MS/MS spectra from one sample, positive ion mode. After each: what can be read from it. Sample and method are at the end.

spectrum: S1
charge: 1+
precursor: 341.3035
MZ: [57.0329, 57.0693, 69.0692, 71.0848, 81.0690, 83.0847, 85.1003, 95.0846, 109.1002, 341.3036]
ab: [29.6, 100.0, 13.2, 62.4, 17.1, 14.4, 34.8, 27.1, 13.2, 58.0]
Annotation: Ion formula C21H41O3+; adduct and structure open. Possibly formed in the source. (p = 1.00). RT 856 s.
Fragment ions: 57.0329: C3H5O+; 57.0693: C4H9+; 69.0692: C5H9+; 71.0848: C5H11+; 81.0690: C6H9+; 83.0847: C6H11+; 85.1003: C6H13+; 95.0846: C7H11+; 109.1002: C8H13+; 341.3036: precursor

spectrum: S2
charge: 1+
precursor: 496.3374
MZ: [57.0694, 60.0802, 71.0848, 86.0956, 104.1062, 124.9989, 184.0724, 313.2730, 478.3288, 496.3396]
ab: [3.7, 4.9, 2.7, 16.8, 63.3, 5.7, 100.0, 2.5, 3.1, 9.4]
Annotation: lysophosphatidylcholine; LPC 16:0; C24H50NO7P; [M+H]+. RT 852 s.
Fragment ions: 60.0802: C3H10N+; 86.0956: C5H12N+; 104.1062: C5H14NO+; 124.9989: C2H6O4P+; 184.0724: C5H15NO4P+; 496.3396: precursor

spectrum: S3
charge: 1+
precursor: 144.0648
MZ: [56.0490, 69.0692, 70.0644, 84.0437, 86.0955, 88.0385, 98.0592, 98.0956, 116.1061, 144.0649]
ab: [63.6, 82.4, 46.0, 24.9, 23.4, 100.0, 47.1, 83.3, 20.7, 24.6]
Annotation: Ion formula C6H10NO3+; adduct and structure open. (p = 0.98). RT 874 s.
Fragment ions: 56.0490: C3H6N+ (loss of C3H4O3); 69.0692: C5H9+ (loss of CHNO3); 70.0644: C4H8N+ (loss of C2H2O3); 84.0437: C4H6NO+ (loss of C2H4O2); 88.0385: C3H6NO2+ (loss of C3H4O); 98.0592: C5H8NO+ (loss of CH2O2); 144.0649: precursor

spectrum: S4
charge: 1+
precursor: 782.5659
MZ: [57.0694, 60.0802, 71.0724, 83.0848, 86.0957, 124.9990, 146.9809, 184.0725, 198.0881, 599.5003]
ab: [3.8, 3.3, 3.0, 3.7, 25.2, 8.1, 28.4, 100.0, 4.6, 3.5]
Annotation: Ion formula C42H82NNaO8P+; adduct and structure open. (p = 0.95). RT 862 s.
Fragment ions: 86.0957: C5H12N+; 146.9809: C2H5NaO4P+

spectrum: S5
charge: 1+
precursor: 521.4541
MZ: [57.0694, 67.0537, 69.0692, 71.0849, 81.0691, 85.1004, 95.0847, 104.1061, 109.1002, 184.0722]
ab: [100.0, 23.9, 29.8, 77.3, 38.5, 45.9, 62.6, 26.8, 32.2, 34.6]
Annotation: The ion is best explained as C33H61O4+. RT 849 s.
Fragment ions: 57.0694: C4H9+; 67.0537: C5H7+; 69.0692: C5H9+; 71.0849: C5H11+; 81.0691: C6H9+; 85.1004: C6H13+; 95.0847: C7H11+; 109.1002: C8H13+; 184.0722: C9H12O4+•

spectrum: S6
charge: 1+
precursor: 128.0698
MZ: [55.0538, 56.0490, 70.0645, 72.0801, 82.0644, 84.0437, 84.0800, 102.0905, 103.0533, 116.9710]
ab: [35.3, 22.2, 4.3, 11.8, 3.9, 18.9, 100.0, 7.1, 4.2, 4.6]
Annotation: Ion formula C6H10NO2+; adduct and structure open. (p = 0.99). RT 848 s.
Fragment ions: 55.0538: C4H7+ (loss of C2H3NO2); 56.0490: C3H6N+ (loss of C3H4O2); 70.0645: C4H8N+ (loss of C2H2O2); 72.0801: C4H10N+ (loss of C2O2); 84.0437: C4H6NO+ (loss of C2H4O); 84.0800: C5H10N+ (loss of CO2)

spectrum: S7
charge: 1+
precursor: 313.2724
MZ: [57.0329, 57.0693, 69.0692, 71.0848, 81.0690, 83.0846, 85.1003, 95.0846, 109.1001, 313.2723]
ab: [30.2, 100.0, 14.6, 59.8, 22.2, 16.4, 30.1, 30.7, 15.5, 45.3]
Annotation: Ion formula C19H37O3+; adduct and structure open. Possibly formed in the source. (p = 1.00). RT 854 s.
Fragment ions: 57.0329: C3H5O+; 57.0693: C4H9+; 69.0692: C5H9+; 71.0848: C5H11+; 81.0690: C6H9+; 83.0846: C6H11+; 85.1003: C6H13+; 95.0846: C7H11+; 109.1001: C8H13+; 313.2723: precursor

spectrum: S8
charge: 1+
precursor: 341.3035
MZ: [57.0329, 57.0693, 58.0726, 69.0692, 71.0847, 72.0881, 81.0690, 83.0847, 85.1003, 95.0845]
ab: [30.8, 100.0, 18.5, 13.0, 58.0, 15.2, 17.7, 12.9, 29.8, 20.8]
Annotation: Ion formula C21H41O3+; adduct and structure open. Possibly formed in the source. (p = 1.00). RT 856 s.
Fragment ions: 57.0329: C3H5O+; 57.0693: C4H9+; 69.0692: C5H9+; 71.0847: C5H11+; 81.0690: C6H9+; 83.0847: C6H11+; 85.1003: C6H13+; 95.0845: C7H11+

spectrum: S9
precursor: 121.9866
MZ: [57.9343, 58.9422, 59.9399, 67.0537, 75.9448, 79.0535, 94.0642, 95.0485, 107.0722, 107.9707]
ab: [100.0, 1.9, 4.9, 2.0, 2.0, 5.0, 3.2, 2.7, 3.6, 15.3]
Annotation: Unassigned. RT 870 s.

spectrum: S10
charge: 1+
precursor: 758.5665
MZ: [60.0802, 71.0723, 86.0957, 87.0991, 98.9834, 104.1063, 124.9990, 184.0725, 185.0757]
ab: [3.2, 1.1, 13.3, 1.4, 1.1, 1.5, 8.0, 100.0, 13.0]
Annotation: [M+H]+ of PC 34:2, C42H80NO8P (rule-based lipid annotation). RT 869 s.
Fragment ions: 86.0957: C5H12N+; 124.9990: C2H6O4P+; 184.0725: C5H15NO4P+

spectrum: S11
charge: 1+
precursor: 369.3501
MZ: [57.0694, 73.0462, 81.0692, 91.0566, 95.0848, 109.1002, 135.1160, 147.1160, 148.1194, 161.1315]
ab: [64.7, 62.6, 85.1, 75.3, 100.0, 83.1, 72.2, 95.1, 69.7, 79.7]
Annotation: Ion formula C27H45+; adduct and structure open. (p = 1.00). RT 859 s.
Fragment ions: 57.0694: C4H9+; 81.0692: C6H9+; 95.0848: C7H11+; 109.1002: C8H13+; 135.1160: C10H15+; 147.1160: C11H15+; 161.1315: C12H17+

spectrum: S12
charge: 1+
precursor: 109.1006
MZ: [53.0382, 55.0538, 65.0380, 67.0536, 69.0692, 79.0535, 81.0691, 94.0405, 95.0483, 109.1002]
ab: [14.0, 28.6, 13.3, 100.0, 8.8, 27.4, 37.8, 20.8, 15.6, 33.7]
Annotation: Ion formula C8H13+; adduct and structure open. (p = 1.00). RT 853 s.
Fragment ions: 53.0382: C4H5+ (loss of C4H8); 55.0538: C4H7+ (loss of C4H6); 65.0380: C5H5+ (loss of C3H8); 67.0536: C5H7+ (loss of C3H6); 69.0692: C5H9+ (loss of C3H4); 79.0535: C6H7+ (loss of C2H6); 81.0691: C6H9+ (loss of C2H4); 109.1002: precursor

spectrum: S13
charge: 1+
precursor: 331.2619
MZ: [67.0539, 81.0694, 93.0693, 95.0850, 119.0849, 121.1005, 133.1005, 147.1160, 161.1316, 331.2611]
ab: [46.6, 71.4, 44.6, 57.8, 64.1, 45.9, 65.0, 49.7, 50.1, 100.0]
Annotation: C22H35O2+; most likely C22H34O2 as [M+H]+. No structure assigned. (p = 0.71). RT 862 s.
Fragment ions: 67.0539: C5H7+; 81.0694: C6H9+; 93.0693: C7H9+; 95.0850: C7H11+; 119.0849: C9H11+; 121.1005: C9H13+; 133.1005: C10H13+ (loss of C12H22O2); 147.1160: C11H15+ (loss of C11H20O2); 161.1316: C12H17+ (loss of C10H18O2); 331.2611: precursor

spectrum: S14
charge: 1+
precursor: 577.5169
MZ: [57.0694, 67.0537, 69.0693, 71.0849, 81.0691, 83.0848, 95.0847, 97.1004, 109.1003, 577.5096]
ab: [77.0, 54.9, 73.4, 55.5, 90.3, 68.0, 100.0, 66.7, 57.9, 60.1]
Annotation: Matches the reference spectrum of DG 34:1: C37H70O5, ion [M+H-H2O]+. RT 862 s.
Fragment ions: 57.0694: C4H9+; 67.0537: C5H7+; 69.0693: C5H9+; 71.0849: C5H11+; 81.0691: C6H9+; 83.0848: C6H11+; 95.0847: C7H11+; 97.1004: C7H13+; 109.1003: C8H13+; 577.5096: precursor

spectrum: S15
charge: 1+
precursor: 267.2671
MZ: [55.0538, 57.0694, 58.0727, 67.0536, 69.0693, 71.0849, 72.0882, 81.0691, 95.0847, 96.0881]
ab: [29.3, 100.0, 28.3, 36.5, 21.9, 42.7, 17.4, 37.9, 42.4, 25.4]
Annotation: Ion formula C18H35O+; adduct and structure open. Class: Fatty Acyls. (p = 1.00). RT 852 s.
Fragment ions: 55.0538: C4H7+; 57.0694: C4H9+; 67.0536: C5H7+; 69.0693: C5H9+ (loss of C13H26O); 71.0849: C5H11+ (loss of C13H24O); 81.0691: C6H9+ (loss of C12H26O); 95.0847: C7H11+ (loss of C11H24O)

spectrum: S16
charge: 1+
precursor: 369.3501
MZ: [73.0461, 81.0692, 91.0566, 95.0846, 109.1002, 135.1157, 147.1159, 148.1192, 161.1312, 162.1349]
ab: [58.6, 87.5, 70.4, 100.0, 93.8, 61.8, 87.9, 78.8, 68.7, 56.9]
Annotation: Ion formula C27H45+; adduct and structure open. (p = 1.00). RT 847 s.
Fragment ions: 81.0692: C6H9+; 95.0846: C7H11+; 109.1002: C8H13+; 135.1157: C10H15+; 147.1159: C11H15+; 161.1312: C12H17+

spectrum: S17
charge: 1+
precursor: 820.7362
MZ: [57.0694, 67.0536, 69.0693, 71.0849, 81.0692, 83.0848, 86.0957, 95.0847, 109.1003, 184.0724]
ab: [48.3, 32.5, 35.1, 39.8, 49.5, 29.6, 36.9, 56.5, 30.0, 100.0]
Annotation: Precursor ion composition C51H98NO6+; no structure assigned. RT 853 s.
Fragment ions: 57.0694: C4H9+; 67.0536: C5H7+; 69.0693: C5H9+; 71.0849: C5H11+; 81.0692: C6H9+; 83.0848: C6H11+; 86.0957: C5H12N+; 95.0847: C7H11+; 109.1003: C8H13+; 184.0724: C9H12O4+•

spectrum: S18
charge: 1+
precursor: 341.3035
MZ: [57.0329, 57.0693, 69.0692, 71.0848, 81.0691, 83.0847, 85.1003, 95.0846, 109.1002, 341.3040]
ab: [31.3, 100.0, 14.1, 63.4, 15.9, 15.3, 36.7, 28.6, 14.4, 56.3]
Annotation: Ion formula C21H41O3+; adduct and structure open. Class: Glycerolipids. (p = 1.00). RT 868 s.
Fragment ions: 57.0329: C3H5O+; 57.0693: C4H9+; 69.0692: C5H9+; 71.0848: C5H11+; 81.0691: C6H9+; 83.0847: C6H11+; 85.1003: C6H13+; 95.0846: C7H11+; 109.1002: C8H13+; 341.3040: precursor

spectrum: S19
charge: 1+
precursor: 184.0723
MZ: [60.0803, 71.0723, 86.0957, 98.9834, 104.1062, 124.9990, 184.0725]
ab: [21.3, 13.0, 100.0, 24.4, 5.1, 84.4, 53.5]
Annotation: Ion formula C5H15NO4P+; adduct and structure open. Possibly formed in the source. (p = 1.00). RT 857 s.
Fragment ions: 60.0803: C3H10N+ (loss of C2H5O4P); 86.0957: C5H12N+ (loss of H3PO4); 98.9834: H4O4P+ (loss of C5H11N); 104.1062: C5H14NO+ (loss of HPO3); 124.9990: C2H6O4P+ (loss of C3H9N); 184.0725: precursor

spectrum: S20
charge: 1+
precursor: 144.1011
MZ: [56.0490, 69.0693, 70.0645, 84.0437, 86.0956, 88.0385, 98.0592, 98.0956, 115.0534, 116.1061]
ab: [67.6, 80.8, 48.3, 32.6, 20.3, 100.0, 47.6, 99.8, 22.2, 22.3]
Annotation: Ion formula C7H14NO2+; adduct and structure open. (p = 0.99). RT 867 s.
Fragment ions: 56.0490: C3H6N+ (loss of C4H8O2); 69.0693: C5H9+ (loss of C2H5NO2); 70.0645: C4H8N+ (loss of C3H6O2); 84.0437: C4H6NO+ (loss of C3H8O); 86.0956: C5H12N+ (loss of C2H2O2); 88.0385: C3H6NO2+ (loss of C4H8); 98.0592: C5H8NO+ (loss of C2H6O); 98.0956: C6H12N+ (loss of CH2O2); 116.1061: C6H14NO+ (loss of CO)

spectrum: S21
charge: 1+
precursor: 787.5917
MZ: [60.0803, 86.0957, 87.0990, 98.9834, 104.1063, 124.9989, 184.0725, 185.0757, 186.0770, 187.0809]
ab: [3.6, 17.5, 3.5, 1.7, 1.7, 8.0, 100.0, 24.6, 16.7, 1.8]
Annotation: No annotation. RT 858 s.

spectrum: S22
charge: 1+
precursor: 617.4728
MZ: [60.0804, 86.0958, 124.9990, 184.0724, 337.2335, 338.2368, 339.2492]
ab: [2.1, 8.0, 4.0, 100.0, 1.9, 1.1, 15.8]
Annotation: Unassigned. RT 854 s.

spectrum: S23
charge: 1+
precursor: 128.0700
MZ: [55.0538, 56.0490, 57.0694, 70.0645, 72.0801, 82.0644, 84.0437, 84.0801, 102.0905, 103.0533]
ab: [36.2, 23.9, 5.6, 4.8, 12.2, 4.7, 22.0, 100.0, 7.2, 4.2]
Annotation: Ion formula C6H10NO2+; adduct and structure open. (p = 0.99). RT 860 s.
Fragment ions: 55.0538: C4H7+ (loss of C2H3NO2); 56.0490: C3H6N+ (loss of C3H4O2); 57.0694: C4H9+ (loss of C2HNO2); 70.0645: C4H8N+ (loss of C2H2O2); 72.0801: C4H10N+ (loss of C2O2); 82.0644: C5H8N+ (loss of CH2O2); 84.0437: C4H6NO+ (loss of C2H4O); 84.0801: C5H10N+ (loss of CO2)

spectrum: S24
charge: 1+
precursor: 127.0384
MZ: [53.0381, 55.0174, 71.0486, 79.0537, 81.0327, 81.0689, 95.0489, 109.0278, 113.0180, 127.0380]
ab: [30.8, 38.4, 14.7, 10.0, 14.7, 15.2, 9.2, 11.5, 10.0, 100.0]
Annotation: Ion formula C6H7O3+; adduct and structure open. (p = 0.99). RT 870 s.
Fragment ions: 53.0381: C4H5+ (loss of C2H2O3); 55.0174: C3H3O+ (loss of C3H4O2); 71.0486: C4H7O+ (loss of C2O2); 81.0327: C5H5O+ (loss of CH2O2); 109.0278: C6H5O2+ (loss of H2O); 127.0380: precursor

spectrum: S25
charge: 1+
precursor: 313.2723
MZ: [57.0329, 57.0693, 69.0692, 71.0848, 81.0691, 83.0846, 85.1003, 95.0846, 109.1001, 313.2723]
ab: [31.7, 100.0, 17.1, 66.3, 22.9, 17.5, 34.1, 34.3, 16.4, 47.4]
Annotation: Ion formula C19H37O3+; adduct and structure open. (p = 1.00). RT 866 s.
Fragment ions: 57.0329: C3H5O+; 57.0693: C4H9+; 69.0692: C5H9+; 71.0848: C5H11+; 81.0691: C6H9+; 83.0846: C6H11+; 85.1003: C6H13+; 95.0846: C7H11+; 109.1001: C8H13+; 313.2723: precursor

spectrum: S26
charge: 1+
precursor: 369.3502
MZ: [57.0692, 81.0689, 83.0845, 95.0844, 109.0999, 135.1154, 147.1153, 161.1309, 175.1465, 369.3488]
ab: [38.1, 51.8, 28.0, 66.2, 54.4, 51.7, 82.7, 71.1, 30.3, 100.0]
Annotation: Ion formula C27H45+; adduct and structure open. (p = 1.00). RT 870 s.
Fragment ions: 57.0692: C4H9+; 81.0689: C6H9+; 83.0845: C6H11+; 95.0844: C7H11+; 109.0999: C8H13+; 135.1154: C10H15+; 147.1153: C11H15+; 161.1309: C12H17+; 175.1465: C13H19+ (loss of C14H26); 369.3488: precursor

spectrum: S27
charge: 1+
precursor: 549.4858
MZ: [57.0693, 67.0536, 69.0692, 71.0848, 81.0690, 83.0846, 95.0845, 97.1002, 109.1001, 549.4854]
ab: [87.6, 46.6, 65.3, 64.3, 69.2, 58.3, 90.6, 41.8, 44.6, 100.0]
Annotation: C35H65O4+; most likely C35H66O5 as [M+H-H2O]+. No structure assigned. (p = 0.97). RT 861 s.
Fragment ions: 57.0693: C4H9+; 67.0536: C5H7+; 69.0692: C5H9+; 71.0848: C5H11+; 81.0690: C6H9+; 83.0846: C6H11+; 95.0845: C7H11+; 97.1002: C7H13+; 109.1001: C8H13+; 549.4854: precursor

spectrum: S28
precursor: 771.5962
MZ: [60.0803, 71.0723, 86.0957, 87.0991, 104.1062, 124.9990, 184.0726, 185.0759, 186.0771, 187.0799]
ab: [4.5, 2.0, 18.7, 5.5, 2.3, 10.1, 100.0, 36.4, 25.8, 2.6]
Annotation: No confident match or formula. RT 859 s.

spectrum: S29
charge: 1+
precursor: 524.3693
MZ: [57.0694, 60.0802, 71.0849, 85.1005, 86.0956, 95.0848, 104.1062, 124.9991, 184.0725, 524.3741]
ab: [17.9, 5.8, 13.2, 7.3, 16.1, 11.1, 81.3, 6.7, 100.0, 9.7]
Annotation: LPC 18:0, C26H54NO7P, [M+H]+; lysophosphatidylcholine by its class-specific fragments. RT 860 s.
Fragment ions: 57.0694: C4H9+; 60.0802: C3H10N+; 71.0849: C5H11+; 85.1005: C6H13+; 86.0956: C5H12N+; 95.0848: C7H11+; 104.1062: C5H14NO+; 124.9991: C2H6O4P+; 184.0725: C5H15NO4P+

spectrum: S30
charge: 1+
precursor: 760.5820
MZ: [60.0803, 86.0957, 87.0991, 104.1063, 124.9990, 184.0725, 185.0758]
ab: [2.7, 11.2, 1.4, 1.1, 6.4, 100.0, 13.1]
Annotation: PC 34:1, C42H82NO8P, [M+H]+; phosphatidylcholine by its class-specific fragments. Only the total of carbons and double bonds is known. RT 864 s.
Fragment ions: 86.0957: C5H12N+; 124.9990: C2H6O4P+; 184.0725: C5H15NO4P+

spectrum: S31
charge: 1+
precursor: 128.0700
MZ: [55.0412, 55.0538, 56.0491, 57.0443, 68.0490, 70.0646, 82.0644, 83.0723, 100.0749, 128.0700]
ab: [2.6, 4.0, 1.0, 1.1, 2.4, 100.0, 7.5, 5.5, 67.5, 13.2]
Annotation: Ion formula C6H10NO2+; adduct and structure open. (p = 0.99). RT 859 s.
Fragment ions: 55.0538: C4H7+ (loss of C2H3NO2); 70.0646: C4H8N+ (loss of C2H2O2); 82.0644: C5H8N+ (loss of CH2O2); 100.0749: C5H10NO+ (loss of CO); 128.0700: precursor
Possible structures for C6H9NO2 [M+H]+ (probability): 5,6,7,7a-tetrahydro-3H-pyrrolo[1,2-c][1,3]oxazol-1-one, O=C1OCN2CCCC12, p=21%; something else, p=79%

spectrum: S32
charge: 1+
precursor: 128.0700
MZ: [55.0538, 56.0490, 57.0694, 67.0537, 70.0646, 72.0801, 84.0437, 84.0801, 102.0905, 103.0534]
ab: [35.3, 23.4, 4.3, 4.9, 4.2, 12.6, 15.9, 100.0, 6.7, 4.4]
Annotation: Ion formula C6H10NO2+; adduct and structure open. (p = 0.99). RT 872 s.
Fragment ions: 55.0538: C4H7+ (loss of C2H3NO2); 56.0490: C3H6N+ (loss of C3H4O2); 57.0694: C4H9+ (loss of C2HNO2); 67.0537: C5H7+ (loss of CH3NO2); 70.0646: C4H8N+ (loss of C2H2O2); 72.0801: C4H10N+ (loss of C2O2); 84.0437: C4H6NO+ (loss of C2H4O); 84.0801: C5H10N+ (loss of CO2)

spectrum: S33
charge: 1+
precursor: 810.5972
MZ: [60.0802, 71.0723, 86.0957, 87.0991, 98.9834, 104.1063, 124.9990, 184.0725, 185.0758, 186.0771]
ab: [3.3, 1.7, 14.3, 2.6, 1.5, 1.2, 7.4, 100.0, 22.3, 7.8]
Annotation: [M+H]+ of PC 38:4, C46H84NO8P (rule-based lipid annotation). RT 864 s.
Fragment ions: 86.0957: C5H12N+; 124.9990: C2H6O4P+; 184.0725: C5H15NO4P+

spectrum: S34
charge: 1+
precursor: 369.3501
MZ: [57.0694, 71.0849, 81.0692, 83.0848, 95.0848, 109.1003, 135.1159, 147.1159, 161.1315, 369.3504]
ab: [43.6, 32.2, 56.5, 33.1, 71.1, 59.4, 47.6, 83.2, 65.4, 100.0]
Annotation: Ion formula C27H45+; adduct and structure open. (p = 1.00). RT 858 s.
Fragment ions: 57.0694: C4H9+; 71.0849: C5H11+; 81.0692: C6H9+; 83.0848: C6H11+; 95.0848: C7H11+; 109.1003: C8H13+; 135.1159: C10H15+; 147.1159: C11H15+; 161.1315: C12H17+; 369.3504: precursor

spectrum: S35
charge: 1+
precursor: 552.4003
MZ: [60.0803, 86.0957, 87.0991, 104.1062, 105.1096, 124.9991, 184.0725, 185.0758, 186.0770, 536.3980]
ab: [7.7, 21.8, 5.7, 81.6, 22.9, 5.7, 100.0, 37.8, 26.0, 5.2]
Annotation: Level 3: LPC 20:0 | C28H58NO7P | [M+H]+. RT 854 s.
Fragment ions: 60.0803: C3H10N+; 86.0957: C5H12N+; 104.1062: C5H14NO+; 124.9991: C2H6O4P+; 184.0725: C5H15NO4P+

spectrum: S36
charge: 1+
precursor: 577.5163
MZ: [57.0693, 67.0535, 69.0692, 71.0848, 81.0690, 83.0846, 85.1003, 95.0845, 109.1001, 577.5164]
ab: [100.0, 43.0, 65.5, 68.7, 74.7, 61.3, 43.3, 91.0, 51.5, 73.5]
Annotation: Ion formula probably C37H69O4+. RT 874 s.
Fragment ions: 57.0693: C4H9+; 67.0535: C5H7+; 69.0692: C5H9+; 71.0848: C5H11+; 81.0690: C6H9+; 83.0846: C6H11+; 85.1003: C6H13+; 95.0845: C7H11+; 109.1001: C8H13+; 577.5164: precursor

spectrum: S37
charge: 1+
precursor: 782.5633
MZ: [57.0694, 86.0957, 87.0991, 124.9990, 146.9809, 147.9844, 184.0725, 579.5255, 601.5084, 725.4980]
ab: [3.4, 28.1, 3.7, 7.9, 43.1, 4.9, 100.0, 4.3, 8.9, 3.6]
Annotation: Ion formula C42H82NNaO8P+; adduct and structure open. Class: Glycerophospholipids. (p = 0.95). RT 869 s.
Fragment ions: 86.0957: C5H12N+; 146.9809: C2H5NaO4P+

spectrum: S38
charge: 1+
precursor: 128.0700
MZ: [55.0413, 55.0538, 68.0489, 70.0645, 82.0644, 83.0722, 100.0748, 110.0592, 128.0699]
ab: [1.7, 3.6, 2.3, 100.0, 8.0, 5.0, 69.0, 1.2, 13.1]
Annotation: Ion formula C6H10NO2+; adduct and structure open. (p = 0.99). RT 871 s.
Fragment ions: 70.0645: C4H8N+ (loss of C2H2O2); 82.0644: C5H8N+ (loss of CH2O2); 100.0748: C5H10NO+ (loss of CO); 128.0699: precursor
Possible structures for C6H9NO2 [M+H]+ (probability): 5,6,7,7a-tetrahydro-3H-pyrrolo[1,2-c][1,3]oxazol-1-one, O=C1OCN2CCCC12, p=21%; something else, p=79%

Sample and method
Organism or sample type: Homo sapiens
Mass spectrometer: Orbitrap Fusion Lumos
Study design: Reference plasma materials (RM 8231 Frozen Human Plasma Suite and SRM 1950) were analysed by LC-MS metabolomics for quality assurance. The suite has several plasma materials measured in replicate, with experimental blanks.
Method: C18 HSS T3, positive mode
Group: suite 2 material B
Material: plasma (NIST RM 8231 suite)
Extract: cold ethanol protein precipitation
Data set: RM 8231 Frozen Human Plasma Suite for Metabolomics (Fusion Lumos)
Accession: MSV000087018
